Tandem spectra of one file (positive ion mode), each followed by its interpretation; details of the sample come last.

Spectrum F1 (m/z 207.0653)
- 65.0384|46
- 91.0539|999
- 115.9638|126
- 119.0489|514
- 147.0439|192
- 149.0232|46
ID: The ion is C11H11O4+. Class: Cinnamic acids and derivatives. Possibly formed in the source. (p = 1.00). Retention time: 380 s.
Peak assignments: 149.0232 = C8H5O3+ (C3H6O lost); 147.0439 = C9H7O2+ (C2H4O2 lost); 119.0489 = C8H7O+ (C3H4O3 lost); 91.0539 = C7H7+; 65.0384 = C5H5+

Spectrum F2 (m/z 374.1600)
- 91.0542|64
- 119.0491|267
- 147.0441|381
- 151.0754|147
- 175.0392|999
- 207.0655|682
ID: The ion is C20H24NO6+. Class: Cinnamic acids and derivatives. (p = 1.00). Retention time: 374 s.
Peak assignments: 207.0655 = C11H11O4+; 175.0392 = C10H7O3+; 151.0754 = C9H11O2+; 147.0441 = C9H7O2+; 119.0491 = C8H7O+; 91.0542 = C7H7+

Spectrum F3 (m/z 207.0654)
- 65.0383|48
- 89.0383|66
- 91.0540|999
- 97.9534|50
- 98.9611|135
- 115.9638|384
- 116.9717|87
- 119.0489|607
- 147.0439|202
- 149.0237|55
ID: C11H12O5, seen as [M+H-H2O]+; assigned to Sinapic acid, COc1cc(C=CC(=O)O)cc(OC)c1O. Class: Cinnamic acids and derivatives. (p = 0.91). Retention time: 373 s.
Peak assignments: 149.0237 = C8H5O3+ (C3H6O lost); 147.0439 = C9H7O2+ coumaroyl acylium; 119.0489 = C8H7O+ (C3H4O3 lost); 91.0540 = C7H7+ benzyl/tropylium; 89.0383 = C7H5+; 65.0383 = C5H5+
Possible structures for C11H12O5 [M+H-H2O]+ (probability): 0.91 Sinapic acid, COc1cc(C=CC(=O)O)cc(OC)c1O; 0.09 none of these

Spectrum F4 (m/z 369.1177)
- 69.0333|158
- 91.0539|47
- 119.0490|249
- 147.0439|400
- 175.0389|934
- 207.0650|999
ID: The ion is C17H21O9+. (p = 1.00). Retention time: 382 s.
Peak assignments: 207.0650 = C11H11O4+; 175.0389 = C10H7O3+; 147.0439 = C9H7O2+; 119.0490 = C8H7O+; 91.0539 = C7H7+; 69.0333 = C4H5O+

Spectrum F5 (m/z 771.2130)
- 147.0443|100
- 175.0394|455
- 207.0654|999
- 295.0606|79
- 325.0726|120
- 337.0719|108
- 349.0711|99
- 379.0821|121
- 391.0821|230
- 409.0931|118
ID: The ion is C37H39O18+. Class: Flavonoids. (p = 1.00). Retention time: 355 s.
Peak assignments: 349.0711 = C20H13O6+; 295.0606 = C17H11O5+; 207.0654 = C11H11O4+; 175.0394 = C10H7O3+; 147.0443 = C9H7O2+

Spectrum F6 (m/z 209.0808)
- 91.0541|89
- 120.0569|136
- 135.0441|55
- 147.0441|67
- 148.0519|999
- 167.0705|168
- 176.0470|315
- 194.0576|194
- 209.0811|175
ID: The ion is C11H13O4+. Class: Indanes. (p = 1.00). Retention time: 381 s.
Peak assignments: 209.0811 = C11H13O4+ (precursor); 194.0576 = C10H10O4+•; 176.0470 = C10H8O3+•; 167.0705 = C9H11O3+ (C2H2O lost); 148.0519 = C9H8O2+•; 147.0441 = C9H7O2+ (C2H6O2 lost); 135.0441 = C8H7O2+ (C3H6O2 lost); 120.0569 = C8H8O+•; 91.0541 = C7H7+

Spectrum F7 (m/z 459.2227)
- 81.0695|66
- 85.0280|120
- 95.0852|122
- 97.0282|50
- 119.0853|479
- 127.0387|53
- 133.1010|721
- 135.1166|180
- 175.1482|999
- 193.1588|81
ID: The ion is C22H35O10+. (p = 0.99). Retention time: 360 s.
Peak assignments: 193.1588 = C13H21O+; 175.1482 = C13H19+; 135.1166 = C10H15+; 133.1010 = C10H13+; 127.0387 = C6H7O3+; 119.0853 = C9H11+; 97.0282 = C5H5O2+; 95.0852 = C7H11+; 85.0280 = C4H5O2+; 81.0695 = C6H9+

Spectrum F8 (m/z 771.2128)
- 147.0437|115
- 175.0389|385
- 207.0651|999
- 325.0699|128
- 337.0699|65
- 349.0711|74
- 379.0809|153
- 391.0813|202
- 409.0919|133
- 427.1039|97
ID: The ion is C37H39O18+. Class: Flavonoids. (p = 1.00). Retention time: 366 s.
Peak assignments: 409.0919 = C22H17O8+; 391.0813 = C22H15O7+; 379.0809 = C21H15O7+; 349.0711 = C20H13O6+; 337.0699 = C19H13O6+; 325.0699 = C18H13O6+; 207.0651 = C11H11O4+; 175.0389 = C10H7O3+; 147.0437 = C9H7O2+

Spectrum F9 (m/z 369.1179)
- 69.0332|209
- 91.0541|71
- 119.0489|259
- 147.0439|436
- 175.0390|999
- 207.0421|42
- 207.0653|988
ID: The ion is C17H21O9+. Class: Cinnamic acids and derivatives. (p = 1.00). Retention time: 374 s.
Peak assignments: 207.0653 = C11H11O4+; 175.0390 = C10H7O3+; 147.0439 = C9H7O2+; 119.0489 = C8H7O+; 91.0541 = C7H7+; 69.0332 = C4H5O+

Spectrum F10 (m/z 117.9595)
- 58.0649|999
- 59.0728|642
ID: Unknown. Retention time: 391 s.

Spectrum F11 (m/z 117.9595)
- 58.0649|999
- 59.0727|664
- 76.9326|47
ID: Unknown. Retention time: 358 s.

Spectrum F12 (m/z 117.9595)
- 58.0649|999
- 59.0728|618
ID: Not annotated. Retention time: 372 s.

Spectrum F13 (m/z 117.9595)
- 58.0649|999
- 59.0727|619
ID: No confident match or formula. Retention time: 400 s.

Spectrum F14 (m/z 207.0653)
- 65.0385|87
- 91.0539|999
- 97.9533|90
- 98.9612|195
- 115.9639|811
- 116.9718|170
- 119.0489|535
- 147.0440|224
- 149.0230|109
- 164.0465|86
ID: The ion is C11H11O4+. (p = 1.00). Retention time: 395 s.
Peak assignments: 149.0230 = C8H5O3+ (C3H6O lost); 147.0440 = C9H7O2+ (C2H4O2 lost); 119.0489 = C8H7O+ (C3H4O3 lost); 91.0539 = C7H7+; 65.0385 = C5H5+
Possible structures (probability): 0.30 Sinapic acid, COc1cc(C=CC(=O)O)cc(OC)c1O as [M+H-H2O]+; 0.06 3-(4-hydroxy-3,5-dimethoxyphenyl)prop-2-ynal, COc1cc(C#CC=O)cc(OC)c1O as [M+H]+; 0.64 none of these

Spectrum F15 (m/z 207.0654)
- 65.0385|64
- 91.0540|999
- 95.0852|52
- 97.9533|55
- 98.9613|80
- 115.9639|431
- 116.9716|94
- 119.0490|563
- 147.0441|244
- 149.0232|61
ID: C11H12O5, seen as [M+H-H2O]+; assigned to Sinapic acid, COc1cc(C=CC(=O)O)cc(OC)c1O. Class: Cinnamic acids and derivatives. (p = 0.91). Retention time: 399 s.
Peak assignments: 149.0232 = C8H5O3+ (C3H6O lost); 147.0441 = C9H7O2+ coumaroyl acylium; 119.0490 = C8H7O+ (C3H4O3 lost); 91.0540 = C7H7+ benzyl/tropylium; 65.0385 = C5H5+
Possible structures for C11H12O5 [M+H-H2O]+ (probability): 0.91 Sinapic acid, COc1cc(C=CC(=O)O)cc(OC)c1O; 0.09 none of these

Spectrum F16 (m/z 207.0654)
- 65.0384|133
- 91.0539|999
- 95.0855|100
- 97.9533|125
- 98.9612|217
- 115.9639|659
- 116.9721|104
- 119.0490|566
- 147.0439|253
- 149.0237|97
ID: The ion is C11H11O4+. (p = 1.00). Retention time: 366 s.
Peak assignments: 149.0237 = C8H5O3+ (C3H6O lost); 147.0439 = C9H7O2+ (C2H4O2 lost); 119.0490 = C8H7O+ (C3H4O3 lost); 91.0539 = C7H7+; 65.0384 = C5H5+
Possible structures (probability): 0.30 Sinapic acid, COc1cc(C=CC(=O)O)cc(OC)c1O as [M+H-H2O]+; 0.06 3-(4-hydroxy-3,5-dimethoxyphenyl)prop-2-ynal, COc1cc(C#CC=O)cc(OC)c1O as [M+H]+; 0.64 none of these

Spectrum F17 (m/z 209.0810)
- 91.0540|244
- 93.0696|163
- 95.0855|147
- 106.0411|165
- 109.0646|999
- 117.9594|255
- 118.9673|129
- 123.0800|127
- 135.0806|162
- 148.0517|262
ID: Ion C11H13O4+, likely [M+H]+ of C11H12O4; structure open. (p = 0.92). Retention time: 401 s.
Peak assignments: 148.0517 = C9H8O2+•; 135.0806 = C9H11O+ (C2H2O3 lost); 123.0800 = C8H11O+ (C3H2O3 lost); 109.0646 = C7H9O+; 106.0411 = C7H6O+•; 95.0855 = C7H11+; 93.0696 = C7H9+; 91.0540 = C7H7+

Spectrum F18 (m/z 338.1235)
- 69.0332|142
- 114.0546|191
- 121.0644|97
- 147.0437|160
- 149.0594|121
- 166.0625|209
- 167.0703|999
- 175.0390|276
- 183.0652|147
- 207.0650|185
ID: Best ion formula, uncertain: C16H20NO7+. (p = 0.83). Retention time: 405 s.
Peak assignments: 207.0650 = C11H11O4+; 183.0652 = C9H11O4+; 175.0390 = C10H7O3+; 167.0703 = C9H11O3+; 166.0625 = C9H10O3+•; 149.0594 = C9H9O2+; 147.0437 = C9H7O2+; 121.0644 = C8H9O+; 114.0546 = C5H8NO2+; 69.0332 = C4H5O+

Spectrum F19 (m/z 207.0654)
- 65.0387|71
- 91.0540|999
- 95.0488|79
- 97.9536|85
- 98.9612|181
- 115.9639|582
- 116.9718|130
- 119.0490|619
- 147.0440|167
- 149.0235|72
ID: The ion is C11H11O4+. Possibly formed in the source. (p = 1.00). Retention time: 383 s.
Peak assignments: 149.0235 = C8H5O3+ (C3H6O lost); 147.0440 = C9H7O2+ (C2H4O2 lost); 119.0490 = C8H7O+ (C3H4O3 lost); 95.0488 = C6H7O+; 91.0540 = C7H7+; 65.0387 = C5H5+

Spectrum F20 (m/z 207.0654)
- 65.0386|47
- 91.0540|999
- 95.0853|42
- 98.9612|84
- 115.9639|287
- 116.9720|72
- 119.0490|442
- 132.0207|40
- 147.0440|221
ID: [M+H-H2O]+ of C11H12O5: Sinapic acid, COc1cc(C=CC(=O)O)cc(OC)c1O, or an isomer much like it. Class: Cinnamic acids and derivatives. (p = 0.96). Retention time: 403 s.
Peak assignments: 147.0440 = C9H7O2+ (C2H4O2 lost); 119.0490 = C8H7O+ (C3H4O3 lost); 91.0540 = C7H7+; 65.0386 = C5H5+
Possible structures for C11H12O5 [M+H-H2O]+ (probability): 0.46 Sinapic acid, COc1cc(C=CC(=O)O)cc(OC)c1O; 0.54 none of these

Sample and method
Sample origin: Piper
MS platform: Orbitrap ID-X
Preparation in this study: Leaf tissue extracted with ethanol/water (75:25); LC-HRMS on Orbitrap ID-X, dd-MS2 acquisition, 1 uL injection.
Extract: ethanol/water 75:25
Material: leaf
Method: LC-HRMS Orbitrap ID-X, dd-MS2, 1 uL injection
Title: Piper Plants LC-HRMS Screening
Tags: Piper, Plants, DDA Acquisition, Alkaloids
